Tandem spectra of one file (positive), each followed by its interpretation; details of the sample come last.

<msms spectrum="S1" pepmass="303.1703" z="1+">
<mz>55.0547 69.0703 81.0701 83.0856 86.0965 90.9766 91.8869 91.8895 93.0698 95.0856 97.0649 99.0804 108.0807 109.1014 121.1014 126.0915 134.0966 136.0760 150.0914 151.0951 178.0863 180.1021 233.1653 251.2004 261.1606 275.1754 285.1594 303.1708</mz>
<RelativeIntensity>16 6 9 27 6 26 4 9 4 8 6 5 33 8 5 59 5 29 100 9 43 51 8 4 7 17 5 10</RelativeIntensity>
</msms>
The ion is C17H23N2O3+. (p = 0.99). It comes off at 3.3 min.
Fragment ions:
  55.0547: C4H7+
  69.0703: C5H9+
  81.0701: C6H9+
  83.0856: C6H11+
  86.0965: C5H12N+
  95.0856: C7H11+
  97.0649: C6H9O+
  99.0804: C6H11O+
  108.0807: C7H10N+
  109.1014: C8H13+
  121.1014: C9H13+
  126.0915: C7H12NO+
  134.0966: C9H12N+
  136.0760: C8H10NO+
  150.0914: C9H12NO+
  178.0863: C10H12NO2+
  180.1021: C10H14NO2+
  233.1653: C14H21N2O+ (C3H2O2 lost)
  261.1606: C15H21N2O2+ (C2H2O lost)
  275.1754: C16H23N2O2+ (CO lost)
  285.1594: C17H21N2O2+ (H2O lost)
  303.1708: C17H23N2O3+ precursor

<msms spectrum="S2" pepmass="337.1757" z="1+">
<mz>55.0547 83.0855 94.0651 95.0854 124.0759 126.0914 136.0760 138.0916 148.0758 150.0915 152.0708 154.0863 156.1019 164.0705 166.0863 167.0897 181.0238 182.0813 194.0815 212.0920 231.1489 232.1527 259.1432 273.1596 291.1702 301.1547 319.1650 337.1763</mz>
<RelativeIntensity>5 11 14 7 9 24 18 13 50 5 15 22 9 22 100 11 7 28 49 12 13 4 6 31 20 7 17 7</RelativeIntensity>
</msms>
Likely formula C17H24N2O5 ([M+H]+, ion C17H25N2O5+). (p = 0.84). It comes off at 3.0 min.
Fragment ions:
  55.0547: C4H7+
  83.0855: C6H11+
  94.0651: C6H8N+
  95.0854: C7H11+
  124.0759: C7H10NO+
  126.0914: C7H12NO+
  136.0760: C8H10NO+
  138.0916: C8H12NO+
  148.0758: C9H10NO+
  150.0915: C9H12NO+
  152.0708: C8H10NO2+
  154.0863: C8H12NO2+
  156.1019: C8H14NO2+
  164.0705: C9H10NO2+
  166.0863: C9H12NO2+
  181.0238: C7H5N2O4+
  182.0813: C9H12NO3+
  194.0815: C10H12NO3+
  212.0920: C10H14NO4+
  231.1489: C14H19N2O+
  259.1432: C15H19N2O2+ (C2H6O3 lost)
  273.1596: C16H21N2O2+ (CH2O2 + H2O lost)
  291.1702: C16H23N2O3+ (CH2O2 lost)
  301.1547: C17H21N2O3+ (2 H2O lost)
  319.1650: C17H23N2O4+ (H2O lost)
  337.1763: C17H25N2O5+ precursor

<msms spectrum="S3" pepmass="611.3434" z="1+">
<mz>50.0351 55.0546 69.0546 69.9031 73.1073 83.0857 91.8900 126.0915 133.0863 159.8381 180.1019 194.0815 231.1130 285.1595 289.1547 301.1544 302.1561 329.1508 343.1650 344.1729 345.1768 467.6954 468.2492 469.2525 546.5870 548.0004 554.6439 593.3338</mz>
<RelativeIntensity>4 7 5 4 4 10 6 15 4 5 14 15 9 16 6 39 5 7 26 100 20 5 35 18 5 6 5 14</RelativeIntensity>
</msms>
Likely formula C33H46N4O7 ([M+H]+, ion C33H47N4O7+). Likely class: Tetrapyrroles and derivatives. (p = 0.95). It comes off at 3.3 min.
Fragment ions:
  55.0546: C4H7+
  83.0857: C6H11+
  126.0915: C7H12NO+
  180.1019: C10H14NO2+
  194.0815: C10H12NO3+
  231.1130: C13H15N2O2+
  285.1595: C17H21N2O2+
  289.1547: C16H21N2O3+
  301.1544: C17H21N2O3+
  343.1650: C19H23N2O4+
  344.1729: C19H24N2O4+•
  468.2492: C26H34N3O5+
  593.3338: C33H45N4O6+ (H2O lost)

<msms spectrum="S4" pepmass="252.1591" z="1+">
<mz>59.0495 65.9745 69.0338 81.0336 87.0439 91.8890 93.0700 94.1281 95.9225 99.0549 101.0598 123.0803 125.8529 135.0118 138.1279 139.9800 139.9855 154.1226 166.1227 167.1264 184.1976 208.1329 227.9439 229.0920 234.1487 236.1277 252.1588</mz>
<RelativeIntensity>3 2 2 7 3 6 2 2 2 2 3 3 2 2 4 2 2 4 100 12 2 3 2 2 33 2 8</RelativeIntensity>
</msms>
Likely formula C14H21NO3 ([M+H]+, ion C14H22NO3+). (p = 0.74). It comes off at 3.0 min.
Fragment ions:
  81.0336: C5H5O+
  154.1226: C9H16NO+ (C5H6O2 lost)
  166.1227: C10H16NO+ (C4H6O2 lost)
  234.1487: C14H20NO2+ (H2O lost)
  252.1588: C14H22NO3+ precursor

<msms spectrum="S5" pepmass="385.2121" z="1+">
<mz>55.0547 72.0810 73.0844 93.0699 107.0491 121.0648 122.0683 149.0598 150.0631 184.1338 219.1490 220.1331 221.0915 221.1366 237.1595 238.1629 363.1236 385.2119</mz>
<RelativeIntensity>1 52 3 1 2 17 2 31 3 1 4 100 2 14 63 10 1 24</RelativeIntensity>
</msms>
The ion is C22H29N2O4+. (p = 0.98). It comes off at 3.2 min.
Fragment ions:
  72.0810: C4H10N+
  121.0648: C8H9O+
  149.0598: C9H9O2+
  219.1490: C13H19N2O+
  220.1331: C13H18NO2+
  237.1595: C13H21N2O2+
  385.2119: C22H29N2O4+ precursor

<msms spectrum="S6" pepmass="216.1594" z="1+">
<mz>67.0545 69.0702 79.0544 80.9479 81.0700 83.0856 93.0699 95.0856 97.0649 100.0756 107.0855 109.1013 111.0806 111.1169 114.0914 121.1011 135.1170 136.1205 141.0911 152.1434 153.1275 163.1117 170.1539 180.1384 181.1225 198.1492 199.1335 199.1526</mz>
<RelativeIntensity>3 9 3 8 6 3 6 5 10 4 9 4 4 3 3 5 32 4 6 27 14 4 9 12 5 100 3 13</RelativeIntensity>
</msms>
Likely formula C11H21NO3 ([M+H]+, ion C11H22NO3+). (p = 0.98). It comes off at 3.2 min.
Ranked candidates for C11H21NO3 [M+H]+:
  11-amino-11-oxoundecanoic acid, NC(=O)CCCCCCCCCC(=O)O (in silico) 0.19
  11-amino-2-oxoundecanoic acid, NCCCCCCCCCC(=O)C(=O)O 0.03
  other 0.78
Fragment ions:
  69.0702: C5H9+
  81.0700: C6H9+
  93.0699: C7H9+
  95.0856: C7H11+
  97.0649: C6H9O+
  107.0855: C8H11+
  109.1013: C8H13+
  111.0806: C7H11O+
  121.1011: C9H13+ (C2H9NO3 lost)
  135.1170: C10H15+ (CH7NO3 lost)
  141.0911: C8H13O2+ (C3H9NO lost)
  152.1434: C10H18N+ (CH2O2 + H2O lost)
  153.1275: C10H17O+ (CH5NO2 lost)
  170.1539: C10H20NO+ (CH2O2 lost)
  180.1384: C11H18NO+ (2 H2O lost)
  181.1225: C11H17O2+ (H2O + NH3 lost)
  198.1492: C11H20NO2+ (H2O lost)

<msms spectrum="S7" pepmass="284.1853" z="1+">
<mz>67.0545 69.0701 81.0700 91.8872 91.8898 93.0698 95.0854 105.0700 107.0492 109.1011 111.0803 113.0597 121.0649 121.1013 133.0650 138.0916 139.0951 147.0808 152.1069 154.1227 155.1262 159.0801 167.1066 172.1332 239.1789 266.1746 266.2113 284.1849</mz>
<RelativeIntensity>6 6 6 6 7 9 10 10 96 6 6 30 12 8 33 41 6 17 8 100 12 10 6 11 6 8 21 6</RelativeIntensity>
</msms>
The ion is C15H26NO4+. (p = 0.98). It comes off at 3.4 min.
Fragment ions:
  67.0545: C5H7+
  69.0701: C5H9+
  81.0700: C6H9+
  93.0698: C7H9+
  95.0854: C7H11+
  105.0700: C8H9+
  107.0492: C7H7O+
  109.1011: C8H13+
  111.0803: C7H11O+
  113.0597: C6H9O2+
  121.0649: C8H9O+
  121.1013: C9H13+
  133.0650: C9H9O+
  147.0808: C10H11O+
  152.1069: C9H14NO+
  154.1227: C9H16NO+
  167.1066: C10H15O2+
  172.1332: C9H18NO2+
  266.1746: C15H24NO3+ (H2O lost)
  284.1849: C15H26NO4+ precursor

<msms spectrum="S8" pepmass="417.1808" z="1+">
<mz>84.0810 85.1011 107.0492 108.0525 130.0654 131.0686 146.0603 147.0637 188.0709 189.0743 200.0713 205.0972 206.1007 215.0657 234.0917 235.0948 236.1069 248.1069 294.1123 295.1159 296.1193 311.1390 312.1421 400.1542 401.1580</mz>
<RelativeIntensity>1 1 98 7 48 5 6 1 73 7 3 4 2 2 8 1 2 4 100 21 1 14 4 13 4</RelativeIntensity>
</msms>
Likely formula C25H24N2O4 ([M+H]+, ion C25H25N2O4+). (p = 0.99). It comes off at 3.2 min.
Fragment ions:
  107.0492: C7H7O+
  130.0654: C9H8N+
  146.0603: C9H8NO+
  188.0709: C11H10NO2+
  205.0972: C11H13N2O2+
  234.0917: C16H12NO+
  294.1123: C18H16NO3+
  311.1390: C18H19N2O3+
  400.1542: C25H22NO4+ (NH3 lost)

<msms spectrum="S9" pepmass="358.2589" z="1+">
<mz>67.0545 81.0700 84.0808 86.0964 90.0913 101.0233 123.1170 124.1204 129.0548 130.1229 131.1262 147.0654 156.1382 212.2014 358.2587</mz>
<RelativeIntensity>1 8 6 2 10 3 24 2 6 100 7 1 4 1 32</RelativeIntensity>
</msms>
Likely formula C19H35NO5 ([M+H]+, ion C19H36NO5+). Likely class: Fatty Acyls. (p = 0.83). It comes off at 3.1 min.
Fragment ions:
  81.0700: C6H9+
  84.0808: C5H10N+
  90.0913: C4H12NO+
  123.1170: C9H15+
  129.0548: C6H9O3+
  130.1229: C7H16NO+
  358.2587: C19H36NO5+ precursor

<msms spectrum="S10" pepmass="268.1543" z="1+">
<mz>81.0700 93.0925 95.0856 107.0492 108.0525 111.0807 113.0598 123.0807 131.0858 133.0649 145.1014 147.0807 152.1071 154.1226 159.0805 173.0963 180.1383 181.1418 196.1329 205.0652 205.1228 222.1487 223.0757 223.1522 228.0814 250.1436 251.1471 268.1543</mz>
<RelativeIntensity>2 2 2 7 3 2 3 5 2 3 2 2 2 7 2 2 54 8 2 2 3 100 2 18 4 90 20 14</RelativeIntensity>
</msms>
Likely formula C14H21NO4 ([M+H]+, ion C14H22NO4+). Likely class: Carboxylic acids and derivatives. (p = 0.93). It comes off at 3.4 min.
Fragment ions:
  107.0492: C7H7O+
  123.0807: C8H11O+
  154.1226: C9H16NO+
  180.1383: C11H18NO+ (C3H4O3 lost)
  222.1487: C13H20NO2+ (CH2O2 lost)
  250.1436: C14H20NO3+ (H2O lost)
  268.1543: C14H22NO4+ precursor

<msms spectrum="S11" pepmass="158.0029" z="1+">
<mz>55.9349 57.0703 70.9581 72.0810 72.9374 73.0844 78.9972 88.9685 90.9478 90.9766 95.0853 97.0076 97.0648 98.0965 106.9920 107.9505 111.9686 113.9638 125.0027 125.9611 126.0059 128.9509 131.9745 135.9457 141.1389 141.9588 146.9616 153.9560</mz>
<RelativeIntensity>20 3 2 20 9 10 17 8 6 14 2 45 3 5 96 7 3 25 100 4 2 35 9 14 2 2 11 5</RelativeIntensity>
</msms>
Not annotated. It comes off at 3.2 min.

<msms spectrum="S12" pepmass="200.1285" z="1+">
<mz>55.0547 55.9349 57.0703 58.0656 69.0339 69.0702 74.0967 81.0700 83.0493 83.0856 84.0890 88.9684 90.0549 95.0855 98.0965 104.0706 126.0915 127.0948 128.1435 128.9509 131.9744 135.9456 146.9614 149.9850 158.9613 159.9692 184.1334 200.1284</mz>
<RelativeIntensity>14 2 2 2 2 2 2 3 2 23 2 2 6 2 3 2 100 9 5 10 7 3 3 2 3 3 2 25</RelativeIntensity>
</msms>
The ion is C10H18NO3+. (p = 0.97). It comes off at 3.3 min.
Fragment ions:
  55.0547: C4H7+
  83.0856: C6H11+
  90.0549: C3H8NO2+
  126.0915: C7H12NO+ (C3H6O2 lost)
  128.1435: C8H18N+ (C2O3 lost)
  200.1284: C10H18NO3+ precursor

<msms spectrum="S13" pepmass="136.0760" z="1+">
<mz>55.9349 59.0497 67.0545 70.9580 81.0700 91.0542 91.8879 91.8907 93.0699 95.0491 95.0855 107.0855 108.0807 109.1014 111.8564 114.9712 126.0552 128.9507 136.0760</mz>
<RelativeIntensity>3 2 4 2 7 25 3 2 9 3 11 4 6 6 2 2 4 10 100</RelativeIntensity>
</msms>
The ion is C8H10NO+. (p = 0.97). It comes off at 3.3 min.
Fragment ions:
  59.0497: C3H7O+ (C5H3N lost)
  67.0545: C5H7+ (C3H3NO lost)
  81.0700: C6H9+ (C2HNO lost)
  91.0542: C7H7+ (CH3NO lost)
  93.0699: C7H9+ (HNCO lost)
  95.0491: C6H7O+ (C2H3N lost)
  108.0807: C7H10N+ (CO lost)
  136.0760: C8H10NO+ precursor

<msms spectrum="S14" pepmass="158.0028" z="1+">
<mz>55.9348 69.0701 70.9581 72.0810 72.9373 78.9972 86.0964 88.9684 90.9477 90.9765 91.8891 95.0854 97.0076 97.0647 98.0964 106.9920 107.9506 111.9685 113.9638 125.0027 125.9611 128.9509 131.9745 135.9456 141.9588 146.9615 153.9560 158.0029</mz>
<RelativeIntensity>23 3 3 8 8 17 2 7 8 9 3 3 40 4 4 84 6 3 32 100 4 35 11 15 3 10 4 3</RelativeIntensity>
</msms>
No confident match or formula. It comes off at 3.0 min.

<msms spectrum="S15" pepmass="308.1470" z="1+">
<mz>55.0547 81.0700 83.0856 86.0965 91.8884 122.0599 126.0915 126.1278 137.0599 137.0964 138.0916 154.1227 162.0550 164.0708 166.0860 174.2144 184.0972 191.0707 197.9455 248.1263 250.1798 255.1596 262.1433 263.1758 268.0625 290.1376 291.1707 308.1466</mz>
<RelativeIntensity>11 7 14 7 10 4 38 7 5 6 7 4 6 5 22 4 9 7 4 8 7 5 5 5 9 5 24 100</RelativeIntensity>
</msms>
The ion is C14H23NNaO5+. This ion alone may not settle the call. (p = 0.97). It comes off at 3.0 min.
Fragment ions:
  55.0547: C4H7+
  81.0700: C6H9+
  83.0856: C6H11+
  86.0965: C5H12N+
  122.0599: C7H8NO+
  126.0915: C7H12NO+
  126.1278: C8H16N+
  137.0599: C8H9O2+
  137.0964: C9H13O+
  138.0916: C8H12NO+
  154.1227: C9H16NO+
  162.0550: C9H8NO2+
  164.0708: C9H10NO2+
  166.0860: C9H12NO2+
  184.0972: C9H14NO3+
  191.0707: C11H11O3+
  248.1263: C12H19NNaO3+ (C2H4O2 lost)
  255.1596: C14H23O4+ (NNaO lost)
  308.1466: C14H23NNaO5+ precursor

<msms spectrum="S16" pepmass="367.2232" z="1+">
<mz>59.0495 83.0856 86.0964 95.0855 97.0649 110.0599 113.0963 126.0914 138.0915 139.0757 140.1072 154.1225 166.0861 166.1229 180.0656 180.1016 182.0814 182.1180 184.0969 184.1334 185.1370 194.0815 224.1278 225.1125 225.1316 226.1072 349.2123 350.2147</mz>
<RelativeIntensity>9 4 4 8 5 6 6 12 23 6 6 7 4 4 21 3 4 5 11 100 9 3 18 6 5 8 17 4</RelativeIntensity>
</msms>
Best formula C19H30N2O5 as [M+H]+; not identified further. It comes off at 3.2 min.
Fragment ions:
  59.0495: C3H7O+
  83.0856: C6H11+
  95.0855: C7H11+
  97.0649: C6H9O+
  110.0599: C6H8NO+
  113.0963: C7H13O+
  126.0914: C7H12NO+
  138.0915: C8H12NO+
  139.0757: C8H11O2+
  140.1072: C8H14NO+
  154.1225: C9H16NO+
  166.0861: C9H12NO2+
  166.1229: C10H16NO+
  180.0656: C9H10NO3+
  182.0814: C9H12NO3+
  182.1180: C10H16NO2+
  184.0969: C9H14NO3+
  184.1334: C10H18NO2+
  224.1278: C12H18NO3+
  225.1125: C12H17O4+
  226.1072: C11H16NO4+
  349.2123: C19H29N2O4+ (H2O lost)

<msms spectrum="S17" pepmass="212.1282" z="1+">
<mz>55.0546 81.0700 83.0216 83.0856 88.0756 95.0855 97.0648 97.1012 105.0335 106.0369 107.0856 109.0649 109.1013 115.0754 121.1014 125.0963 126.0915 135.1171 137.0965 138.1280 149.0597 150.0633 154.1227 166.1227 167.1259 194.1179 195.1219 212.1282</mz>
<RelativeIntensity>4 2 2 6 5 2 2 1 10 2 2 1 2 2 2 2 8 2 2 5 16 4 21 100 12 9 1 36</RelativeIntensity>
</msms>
Likely formula C11H17NO3 ([M+H]+, ion C11H18NO3+). Likely class: Carboxylic acids and derivatives. (p = 0.93). It comes off at 3.2 min.
Fragment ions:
  83.0856: C6H11+
  88.0756: C4H10NO+
  105.0335: C7H5O+
  126.0915: C7H12NO+ (C4H6O2 lost)
  138.1280: C9H16N+ (C2H2O3 lost)
  149.0597: C9H9O2+ (C2H9NO lost)
  154.1227: C9H16NO+ (C2H2O2 lost)
  166.1227: C10H16NO+ (CH2O2 lost)
  194.1179: C11H16NO2+ (H2O lost)
  212.1282: C11H18NO3+ precursor

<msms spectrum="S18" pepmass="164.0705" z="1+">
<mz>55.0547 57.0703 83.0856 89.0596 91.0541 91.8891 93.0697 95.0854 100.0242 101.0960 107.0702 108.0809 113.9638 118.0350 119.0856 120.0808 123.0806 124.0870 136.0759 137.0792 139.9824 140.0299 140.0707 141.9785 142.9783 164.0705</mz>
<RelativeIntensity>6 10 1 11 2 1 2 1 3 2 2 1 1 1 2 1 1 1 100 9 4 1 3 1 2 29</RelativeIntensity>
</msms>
The ion is C9H10NO2+. (p = 0.95). It comes off at 2.9 min.
Fragment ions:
  55.0547: C4H7+
  136.0759: C8H10NO+ (CO lost)
  164.0705: C9H10NO2+ precursor

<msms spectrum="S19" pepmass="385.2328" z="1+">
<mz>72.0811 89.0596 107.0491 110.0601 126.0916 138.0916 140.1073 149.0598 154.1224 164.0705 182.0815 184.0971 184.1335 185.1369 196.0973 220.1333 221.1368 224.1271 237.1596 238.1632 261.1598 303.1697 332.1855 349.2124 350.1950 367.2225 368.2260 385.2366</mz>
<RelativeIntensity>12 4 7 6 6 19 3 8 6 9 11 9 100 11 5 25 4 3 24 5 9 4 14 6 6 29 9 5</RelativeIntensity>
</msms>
Formula only (level 4): C19H32N2O6, [M+H]+. It comes off at 3.1 min.
Fragment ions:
  72.0811: C4H10N+
  89.0596: C4H9O2+
  107.0491: C7H7O+
  110.0601: C6H8NO+
  126.0916: C7H12NO+
  138.0916: C8H12NO+
  149.0598: C9H9O2+
  154.1224: C9H16NO+
  164.0705: C9H10NO2+
  182.0815: C9H12NO3+
  184.0971: C9H14NO3+
  184.1335: C10H18NO2+
  196.0973: C10H14NO3+
  220.1333: C13H18NO2+
  237.1596: C13H21N2O2+
  332.1855: C19H26NO4+ (2 H2O + NH3 lost)
  349.2124: C19H29N2O4+ (2 H2O lost)
  367.2225: C19H31N2O5+ (H2O lost)
  385.2366: C19H33N2O6+ precursor

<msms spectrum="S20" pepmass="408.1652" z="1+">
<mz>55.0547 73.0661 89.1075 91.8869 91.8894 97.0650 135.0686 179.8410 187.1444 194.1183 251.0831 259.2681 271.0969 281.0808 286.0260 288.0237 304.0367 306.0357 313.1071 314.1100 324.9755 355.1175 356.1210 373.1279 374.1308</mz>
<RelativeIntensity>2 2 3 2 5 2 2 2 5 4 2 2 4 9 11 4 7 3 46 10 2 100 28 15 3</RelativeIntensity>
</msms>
Likely formula C20H22O8 ([M+NH4]+, ion C20H26NO8+). (p = 0.96). It comes off at 3.3 min.
Ranked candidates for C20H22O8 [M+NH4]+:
  COc1cc(CCC(=O)O)cc(-c2cc(CCC(=O)O)cc(OC)c2O)c1O 0.34
  COc1ccc(-c2c(C(=O)O)cc(OC)c(OC)c2OC)c(CCC(=O)O)c1 0.05
  other 0.61
Fragment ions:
  194.1183: C11H16NO2+
  281.0808: C17H13O4+
  313.1071: C18H17O5+ (C2H9NO3 lost)
  355.1175: C20H19O6+ (2 H2O + NH3 lost)
  373.1279: C20H21O7+ (H2O + NH3 lost)

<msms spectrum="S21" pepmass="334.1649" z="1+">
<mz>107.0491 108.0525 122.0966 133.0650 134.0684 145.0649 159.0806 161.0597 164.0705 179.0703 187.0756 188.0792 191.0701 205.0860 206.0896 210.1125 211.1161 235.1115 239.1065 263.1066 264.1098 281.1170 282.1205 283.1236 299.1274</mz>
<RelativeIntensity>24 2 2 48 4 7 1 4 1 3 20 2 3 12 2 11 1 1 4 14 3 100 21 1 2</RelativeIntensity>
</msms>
Likely formula C18H20O5 ([M+NH4]+, ion C18H24NO5+). (p = 0.98). It comes off at 3.0 min.
Fragment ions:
  107.0491: C7H7O+
  133.0650: C9H9O+
  145.0649: C10H9O+
  161.0597: C10H9O2+
  187.0756: C12H11O2+
  205.0860: C12H13O3+
  210.1125: C11H16NO3+
  263.1066: C18H15O2+ (H9NO3 lost)
  281.1170: C18H17O3+ (2 H2O + NH3 lost)

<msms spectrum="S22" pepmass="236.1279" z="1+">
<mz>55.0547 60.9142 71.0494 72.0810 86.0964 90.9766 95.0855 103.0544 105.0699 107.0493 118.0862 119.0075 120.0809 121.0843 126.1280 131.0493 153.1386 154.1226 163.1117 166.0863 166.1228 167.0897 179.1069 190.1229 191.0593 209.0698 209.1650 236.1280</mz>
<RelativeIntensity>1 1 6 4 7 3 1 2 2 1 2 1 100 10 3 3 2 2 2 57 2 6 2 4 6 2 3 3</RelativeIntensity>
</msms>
Neutral formula C13H17NO3 ([M+H]+); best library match Phe-C4:0, SMILES CCCC(=O)NC(Cc1ccccc1)C(=O)O. It comes off at 3.4 min.
Fragment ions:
  71.0494: C4H7O+ (*C(=O)CCC)
  103.0544: C8H7+
  120.0809: C8H10N+ phenylalanine immonium
  131.0493: C9H7O+
  166.0863: C9H12NO2+ (*NC(Cc1ccccc1)C(=O)O)
  190.1229: C12H16NO+ (CH2O2 lost)
  236.1280: C13H18NO3+ precursor

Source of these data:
Species: Homo sapiens
Mass spectrometer: Q Exactive
Preparation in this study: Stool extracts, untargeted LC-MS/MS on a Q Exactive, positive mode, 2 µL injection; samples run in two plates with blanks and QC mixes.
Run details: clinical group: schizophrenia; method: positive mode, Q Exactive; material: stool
Study: Schizophrenia and aging study
